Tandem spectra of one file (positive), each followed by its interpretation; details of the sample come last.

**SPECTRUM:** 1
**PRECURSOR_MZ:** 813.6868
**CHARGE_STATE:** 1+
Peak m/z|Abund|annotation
184.073|1.000|C5H15NO4P+
813.677|0.264|precursor
185.079|0.166|
125.000|0.090|C2H6O4P+
811.647|0.087|
374.300|0.080|
184.027|0.062|
809.601|0.062|
810.563|0.062|
499.305|0.052|
98.981|0.051|
471.288|0.050|
494.323|0.050|
681.951|0.049|
107.969|0.047|
264.265|0.046|C18H34N+
476.293|0.045|
104.107|0.043|C5H14NO+
375.306|0.043|
229.157|0.042|
498.807|0.042|
631.670|0.042|C44H87O+ loss of C3H7N2O5P
226.949|0.041|
286.032|0.041|
750.375|0.041|
694.927|0.041|
750.026|0.041|
391.225|0.040|
Assignment: Fragments are those of a sphingomyelin. Mass fits SM 42:2;O2, C47H93N2O6P, as [M+H]+. Sum composition; the individual chains are not resolved. Retention 675 s.

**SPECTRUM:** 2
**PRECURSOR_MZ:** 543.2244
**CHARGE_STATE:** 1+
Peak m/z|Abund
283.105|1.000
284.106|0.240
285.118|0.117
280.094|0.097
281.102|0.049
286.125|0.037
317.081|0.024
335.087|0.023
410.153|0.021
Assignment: The ion is C28H32N4NaO6+. Estimated probability 0.98. Retention 184 s.

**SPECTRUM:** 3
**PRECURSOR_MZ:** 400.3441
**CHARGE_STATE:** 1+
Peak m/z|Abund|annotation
400.342|1.000|precursor
228.192|0.203|
339.195|0.181|
341.265|0.174|C20H37O4+ loss of C3H9N
144.102|0.166|C7H14NO2+
167.996|0.150|
264.262|0.148|
356.983|0.148|
366.994|0.146|
339.350|0.143|
179.087|0.137|
343.226|0.137|
316.192|0.135|
324.929|0.135|
378.011|0.132|
98.955|0.130|
345.910|0.128|
189.132|0.126|
256.172|0.126|
294.120|0.126|
351.675|0.124|
184.097|0.121|C9H14NO3+
325.087|0.121|
360.009|0.121|
240.052|0.117|
282.998|0.117|
299.160|0.117|
385.163|0.117|
Assignment: acylcarnitine; CAR 16:0; C23H45NO4; [M+H]+. Retention 579 s.

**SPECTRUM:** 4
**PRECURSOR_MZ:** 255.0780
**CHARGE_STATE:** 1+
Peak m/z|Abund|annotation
181.075|1.000|C12H9N2+ loss of C2H2O3
255.076|0.842|precursor
209.070|0.796|C13H9N2O+ loss of CH2O2
227.080|0.588|C13H11N2O2+ loss of CO
237.067|0.516|C14H9N2O2+ loss of H2O
182.077|0.187|
154.065|0.156|C11H8N+ loss of C3H3NO3
182.055|0.137|
238.068|0.134|
229.101|0.114|
210.074|0.106|
228.086|0.096|
169.089|0.075|
209.020|0.073|
105.034|0.068|C7H5O+ loss of C7H6N2O2
194.002|0.068|
186.073|0.067|
162.055|0.065|C9H8NO2+ loss of C5H3NO
176.976|0.065|
206.046|0.065|
192.072|0.063|
172.000|0.062|
250.949|0.062|
180.066|0.061|
225.092|0.061|
249.109|0.061|
174.091|0.058|
199.116|0.057|
Assignment: Likely formula C14H10N2O3 ([M+H]+, ion C14H11N2O3+). Estimated probability 0.93. Retention 359 s.
Candidates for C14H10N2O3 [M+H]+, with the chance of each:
  9H-Pyrido(3,4-b)indole-3-carboxylic acid, 1-acetyl-, CC(=O)c1nc(C(=O)O)cc2c1[nH]c1ccccc12 (9%)
  O=C(O)c1cc2c([nH]c3ccccc32)c(C=CO)n1 (in silico) (8%)
  not listed (83%)

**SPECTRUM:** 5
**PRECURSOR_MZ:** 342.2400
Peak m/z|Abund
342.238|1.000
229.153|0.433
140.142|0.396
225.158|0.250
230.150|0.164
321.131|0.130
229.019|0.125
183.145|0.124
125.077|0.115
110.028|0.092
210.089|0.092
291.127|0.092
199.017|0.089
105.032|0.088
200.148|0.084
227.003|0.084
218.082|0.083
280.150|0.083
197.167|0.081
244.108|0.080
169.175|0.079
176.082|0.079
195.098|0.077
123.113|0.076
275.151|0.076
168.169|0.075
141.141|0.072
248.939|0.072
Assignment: Not annotated. Retention 237 s.

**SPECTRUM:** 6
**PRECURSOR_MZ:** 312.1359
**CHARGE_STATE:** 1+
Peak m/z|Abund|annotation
312.133|1.000|precursor
185.071|0.592|C11H9N2O+ loss of C6H9NO2
266.127|0.592|C16H16N3O+ loss of CH2O2
167.060|0.572|C11H7N2+ loss of C6H11NO3
195.054|0.269|C12H7N2O+ loss of C5H11NO2
213.063|0.226|C12H9N2O2+ loss of C5H9NO
275.201|0.125|
199.116|0.124|
177.040|0.120|
186.078|0.120|
248.122|0.113|
303.144|0.113|
281.142|0.108|
251.126|0.106|
154.118|0.104|
189.060|0.102|
187.087|0.099|C11H11N2O+ loss of C6H7NO2
267.127|0.097|
304.896|0.097|
258.099|0.095|
264.123|0.095|
196.055|0.092|
228.012|0.092|
251.167|0.092|
287.134|0.092|
310.275|0.092|
168.059|0.090|
299.261|0.090|
Assignment: Likely formula C17H17N3O3 ([M+H]+, ion C17H18N3O3+). Estimated probability 0.85. Retention 454 s.

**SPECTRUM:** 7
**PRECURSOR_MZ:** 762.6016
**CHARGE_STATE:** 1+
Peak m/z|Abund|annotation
184.072|1.000|C5H15NO4P+
762.600|0.669|precursor
760.573|0.252|
554.459|0.143|C29H65NO6P+
307.226|0.136|C19H31O3+
417.275|0.132|
145.998|0.128|C4H5NO3P+
185.079|0.128|C9H13O4+
508.315|0.128|
226.943|0.124|
459.305|0.124|C21H48O8P+
510.705|0.124|
135.003|0.119|
475.308|0.119|
529.379|0.119|C26H58O8P+
692.139|0.119|
179.970|0.117|C3H3NO6P+
184.886|0.117|
716.918|0.115|
760.487|0.115|
683.188|0.111|
264.926|0.109|
391.800|0.109|
402.177|0.109|
584.098|0.109|
760.988|0.109|
407.272|0.107|
561.951|0.107|
Assignment: Level 3: PC 34:0 | C42H84NO8P | [M+H]+. Retention 690 s.

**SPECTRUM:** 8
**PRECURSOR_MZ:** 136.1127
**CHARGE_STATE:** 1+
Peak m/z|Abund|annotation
136.111|1.000|precursor
121.089|0.319|
122.091|0.164|
120.080|0.142|C8H10N+ loss of CH4
106.066|0.084|C7H8N+ loss of C2H6
134.072|0.080|
134.098|0.075|
93.071|0.063|C7H9+ loss of C2H5N
95.086|0.043|C7H11+ loss of C2H3N
116.931|0.043|
Assignment: The ion is C9H14N+. Class: Pyridines and derivatives. Estimated probability 1.00. Retention 637 s.

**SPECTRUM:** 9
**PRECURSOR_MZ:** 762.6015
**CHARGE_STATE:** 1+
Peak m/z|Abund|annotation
184.073|1.000|
762.606|0.411|precursor
185.076|0.218|
760.579|0.191|
97.103|0.147|
135.000|0.143|
418.300|0.128|
145.100|0.122|C11H13+
384.277|0.122|
476.313|0.122|C24H47NO6P+
529.361|0.117|
307.145|0.115|
288.921|0.113|
362.024|0.113|
422.298|0.113|C21H45NO5P+
489.305|0.113|
282.141|0.111|
676.153|0.111|
719.440|0.111|
226.952|0.107|
317.163|0.107|
336.178|0.107|
491.315|0.107|C25H48O7P+
494.350|0.107|
273.211|0.105|
310.215|0.105|
346.906|0.103|
372.885|0.103|
Assignment: Fragments are those of a phosphatidylcholine. Mass fits PC 34:0, C42H84NO8P, as [M+H]+. Only the total of carbons and double bonds is known. Retention 688 s.

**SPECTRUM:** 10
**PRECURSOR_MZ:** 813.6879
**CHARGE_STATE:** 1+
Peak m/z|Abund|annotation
184.073|1.000|
813.688|0.423|precursor
811.659|0.095|
186.076|0.093|
509.333|0.065|
535.879|0.062|
507.315|0.060|
345.008|0.059|
810.589|0.058|
463.261|0.055|
686.428|0.055|
185.074|0.052|
516.261|0.051|
510.287|0.050|
602.176|0.050|
286.861|0.049|
234.936|0.047|
252.269|0.047|C17H34N+
343.210|0.046|
615.627|0.046|
124.998|0.045|
234.912|0.045|
792.687|0.045|
811.070|0.045|
200.960|0.044|
811.579|0.044|
270.969|0.042|
365.136|0.042|
Assignment: [M+H]+ of SM 42:2;O2, C47H93N2O6P (rule-based lipid annotation). Only the total of carbons and double bonds is known. Retention 677 s.

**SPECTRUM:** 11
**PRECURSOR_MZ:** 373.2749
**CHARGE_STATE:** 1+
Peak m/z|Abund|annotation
355.262|1.000|C24H35O2+ loss of H2O
373.273|0.255|precursor
356.266|0.151|
337.246|0.116|
319.240|0.101|C24H31+ loss of 3 H2O
199.148|0.098|C15H19+ loss of C9H18O3
213.163|0.096|C16H21+ loss of C8H16O3
246.156|0.089|
171.114|0.085|
239.179|0.079|C18H23+ loss of C6H14O3
211.146|0.074|C16H19+ loss of C8H18O3
185.133|0.071|C14H17+ loss of C10H20O3
245.153|0.069|C16H21O2+ loss of C8H16O
255.210|0.069|C19H27+ loss of C5H10O3
159.118|0.066|C12H15+
273.178|0.064|
145.102|0.061|C11H13+
254.200|0.061|
259.167|0.056|C17H23O2+ loss of C7H14O
131.085|0.055|C10H11+
119.085|0.055|C9H11+
197.133|0.050|C15H17+ loss of C9H20O3
173.129|0.048|
261.184|0.048|C17H25O2+ loss of C7H12O
121.098|0.047|
357.270|0.046|
147.115|0.044|C11H15+
133.102|0.040|
Assignment: The ion is C24H37O3+. Estimated probability 1.00. Retention 425 s.

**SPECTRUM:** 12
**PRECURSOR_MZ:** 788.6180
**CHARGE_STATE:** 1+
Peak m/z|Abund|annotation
184.071|1.000|C5H15NO4P+
185.075|0.357|
788.618|0.289|precursor
491.359|0.117|
586.925|0.117|
719.425|0.114|
647.509|0.108|
310.931|0.107|
530.323|0.107|
392.849|0.103|
483.236|0.103|
167.978|0.101|
226.952|0.101|
250.175|0.101|
718.267|0.101|
327.233|0.098|C22H31O2+
485.237|0.098|
559.298|0.096|
491.306|0.094|
484.264|0.093|
594.247|0.093|
124.998|0.091|C2H6O4P+
373.797|0.091|
731.491|0.091|
602.511|0.089|
631.945|0.089|
592.754|0.087|
487.229|0.084|
Assignment: PC 36:1, C44H86NO8P, [M+H]+; phosphatidylcholine by its class-specific fragments. Only the total of carbons and double bonds is known. Retention 645 s.

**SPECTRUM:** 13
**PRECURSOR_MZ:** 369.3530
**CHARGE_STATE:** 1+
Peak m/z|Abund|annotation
369.350|1.000|precursor
147.117|0.332|C11H15+
161.131|0.267|C12H17+
109.101|0.143|C8H13+
133.099|0.141|
259.237|0.118|
105.069|0.099|C8H9+
205.191|0.097|
229.193|0.094|C17H25+ loss of C10H20
175.147|0.086|C13H19+ loss of C14H26
257.226|0.086|C19H29+ loss of C8H16
189.165|0.082|C14H21+ loss of C13H24
121.103|0.069|C9H13+
243.207|0.067|
123.116|0.065|C9H15+
162.134|0.062|
233.229|0.061|
145.100|0.060|C11H13+
149.132|0.059|C11H17+
135.115|0.058|C10H15+
163.144|0.058|
193.196|0.058|C14H25+ loss of C13H20
327.227|0.057|
111.114|0.055|
148.118|0.055|
247.241|0.054|C18H31+ loss of C9H14
287.274|0.054|C21H35+ loss of C6H10
201.163|0.053|C15H21+ loss of C12H24
Assignment: The ion is C27H45+. Class: Steroids and steroid derivatives. Estimated probability 0.95. Retention 714 s.

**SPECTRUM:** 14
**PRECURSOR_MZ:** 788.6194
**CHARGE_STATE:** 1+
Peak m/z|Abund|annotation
184.073|1.000|C5H15NO4P+
788.615|0.308|precursor
786.594|0.202|
185.075|0.134|
784.561|0.072|
124.998|0.066|C2H6O4P+
426.324|0.039|
785.540|0.039|
440.306|0.038|
785.591|0.037|
478.339|0.035|
673.366|0.035|
701.221|0.035|
784.633|0.035|
625.552|0.034|
270.977|0.034|
443.070|0.034|
464.911|0.034|
586.264|0.033|
186.075|0.032|
487.295|0.032|
730.479|0.032|
608.507|0.031|
349.217|0.030|
750.610|0.030|
477.330|0.030|
767.160|0.030|
645.606|0.029|
Assignment: Lipid: PC 36:1 (C44H86NO8P, [M+H]+). Only the total of carbons and double bonds is known. Retention 709 s.

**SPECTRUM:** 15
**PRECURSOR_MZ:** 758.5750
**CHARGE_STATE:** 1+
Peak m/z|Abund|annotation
184.072|1.000|C5H15NO4P+
758.565|0.418|precursor
185.076|0.095|
722.572|0.080|
184.043|0.076|
597.317|0.074|
193.160|0.073|C13H21O+
551.203|0.072|
585.373|0.072|
318.212|0.071|
292.133|0.069|
475.300|0.067|
619.450|0.067|
337.273|0.066|C21H37O3+
471.245|0.065|
163.014|0.064|C5H8O4P+
441.292|0.064|C21H46O7P+
487.279|0.064|C25H44O7P+
700.393|0.064|
437.271|0.063|
740.420|0.063|
754.561|0.063|
287.242|0.061|
517.323|0.061|C27H50O7P+
325.209|0.060|
598.163|0.060|
186.081|0.059|
617.074|0.059|
Assignment: [M+H]+ of PC 34:2, C42H80NO8P (rule-based lipid annotation). Retention 711 s.

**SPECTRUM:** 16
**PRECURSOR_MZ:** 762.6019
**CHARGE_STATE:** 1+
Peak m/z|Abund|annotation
184.074|1.000|
185.072|0.216|
361.233|0.202|C22H33O4+
134.996|0.183|
646.845|0.183|
338.217|0.180|
443.271|0.177|C20H44O8P+
185.119|0.161|
561.555|0.158|
274.261|0.155|
513.150|0.152|
597.307|0.152|
577.523|0.150|C37H69O4+ loss of C5H16NO4P
362.850|0.147|
477.343|0.147|
564.426|0.147|
476.298|0.144|
618.613|0.144|
652.959|0.141|
337.332|0.136|
694.450|0.136|
747.298|0.136|
760.464|0.136|
265.162|0.133|
332.895|0.133|
405.857|0.130|
637.098|0.125|
640.740|0.125|
Assignment: phosphatidylcholine; PC 34:0; C42H84NO8P; [M+H]+. Sum composition; the individual chains are not resolved. Retention 693 s.

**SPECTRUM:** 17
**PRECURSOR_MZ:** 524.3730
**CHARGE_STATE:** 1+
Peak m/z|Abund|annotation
184.073|1.000|C5H15NO4P+
524.369|0.466|precursor
185.077|0.117|
506.366|0.071|
522.594|0.068|
186.079|0.062|
226.173|0.060|
341.299|0.057|
281.106|0.052|
98.979|0.051|
277.172|0.050|
176.085|0.048|
343.217|0.048|
465.362|0.048|
361.233|0.047|
370.150|0.047|
429.247|0.047|
352.223|0.046|C16H35NO5P+ loss of C10H20O2
481.334|0.046|
474.898|0.046|
327.223|0.045|
442.300|0.045|
329.057|0.044|
432.904|0.044|
494.217|0.044|
521.956|0.044|
522.287|0.043|
338.118|0.042|
Assignment: The ion is C26H55NO7P+. Class: Glycerophospholipids. Estimated probability 0.98. Retention 597 s.

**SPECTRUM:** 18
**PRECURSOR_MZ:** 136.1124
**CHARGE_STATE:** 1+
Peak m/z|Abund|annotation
136.112|1.000|precursor
121.090|0.661|
132.076|0.103|
106.063|0.102|C7H8N+ loss of C2H6
107.072|0.097|
120.081|0.089|C8H10N+ loss of CH4
119.082|0.084|
134.100|0.084|
122.096|0.073|C8H12N+ loss of CH2
114.948|0.068|
108.092|0.043|
Assignment: The ion is C9H14N+. Estimated probability 1.00. Retention 701 s.

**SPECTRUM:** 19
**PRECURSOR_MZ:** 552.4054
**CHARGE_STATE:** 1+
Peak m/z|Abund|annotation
552.400|1.000|precursor
184.072|0.846|C5H15NO4P+
185.075|0.202|
489.010|0.126|
434.072|0.120|
370.242|0.113|
124.995|0.103|
186.084|0.099|
370.349|0.099|C26H44N+ loss of C2H15O7P
111.110|0.098|
104.107|0.096|C5H14NO+
183.121|0.096|
550.353|0.096|
225.169|0.094|
449.241|0.094|
355.184|0.092|C15H32O7P+ loss of C13H27N
325.108|0.091|
332.847|0.091|
467.274|0.091|
435.994|0.087|
496.729|0.086|
358.247|0.080|
464.928|0.080|
539.982|0.080|
488.337|0.079|
300.934|0.075|
508.337|0.073|C25H51NO7P+ loss of C3H8
518.343|0.073|
Assignment: Lipid: LPC 20:0 (C28H58NO7P, [M+H]+). Retention 626 s.

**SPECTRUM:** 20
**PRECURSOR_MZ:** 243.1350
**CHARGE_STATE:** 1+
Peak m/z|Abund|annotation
197.128|1.000|C10H17N2O2+ loss of CH2O2
132.101|0.555|C6H14NO2+ loss of C5H5NO2
243.132|0.468|precursor
225.121|0.151|C11H17N2O3+ loss of H2O
198.128|0.118|
129.065|0.111|C5H9N2O2+ loss of C6H10O2
199.133|0.048|
152.108|0.045|C9H14NO+ loss of C2H5NO3
115.958|0.043|
179.180|0.043|
170.088|0.041|
215.009|0.041|
211.149|0.038|
144.045|0.037|
197.076|0.037|
138.053|0.037|
226.125|0.036|
153.107|0.034|
155.081|0.034|
97.099|0.033|
124.116|0.033|
215.120|0.033|
175.085|0.032|
188.000|0.032|
221.098|0.032|
241.157|0.032|
167.164|0.031|
180.103|0.031|
Assignment: The ion is C11H19N2O4+. Class: Carboxylic acids and derivatives. Estimated probability 1.00. Retention 176 s.
Candidates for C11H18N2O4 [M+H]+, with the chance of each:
  Pyroglutamylleucine, CC(C)CC(NC(=O)C1CCC(=O)N1)C(=O)O (25%)
  not listed (75%)

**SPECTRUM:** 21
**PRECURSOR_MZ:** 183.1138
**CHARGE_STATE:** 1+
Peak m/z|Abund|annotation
155.117|1.000|C8H15N2O+ loss of CO
127.122|0.210|C7H15N2+ loss of C2O2
183.112|0.154|precursor
156.120|0.107|
128.126|0.049|
112.063|0.043|
99.053|0.032|
171.064|0.027|
126.045|0.025|
101.950|0.023|
138.092|0.021|
Assignment: The ion is C9H15N2O2+. Estimated probability 0.99. Retention 179 s.

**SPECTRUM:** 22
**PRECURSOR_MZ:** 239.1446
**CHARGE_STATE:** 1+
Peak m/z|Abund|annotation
239.143|1.000|precursor
169.102|0.531|C13H13+ loss of C4H6O
168.092|0.273|
221.131|0.238|C17H17+ loss of H2O
197.130|0.189|
155.086|0.164|C12H11+ loss of C5H8O
179.082|0.135|
183.079|0.130|C13H11O+ loss of C4H8
196.125|0.103|
206.107|0.097|
167.084|0.081|C13H11+ loss of C4H8O
153.069|0.079|C12H9+ loss of C5H10O
184.089|0.075|
209.089|0.073|
156.094|0.071|
165.066|0.069|
195.119|0.069|
191.086|0.065|C15H11+ loss of C2H8O
221.188|0.063|
152.065|0.060|
207.114|0.060|C16H15+ loss of CH4O
154.075|0.059|
184.118|0.059|
205.102|0.059|C16H13+ loss of CH6O
227.054|0.059|
151.116|0.058|
223.104|0.058|
183.118|0.056|C14H15+ loss of C3H4O
Assignment: The ion is C17H19O+. Estimated probability 0.94. Retention 562 s.

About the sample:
Source given for the study: mixed oral bacterial isolates
Acquired on: maXis
Material: biofilm extract
Title: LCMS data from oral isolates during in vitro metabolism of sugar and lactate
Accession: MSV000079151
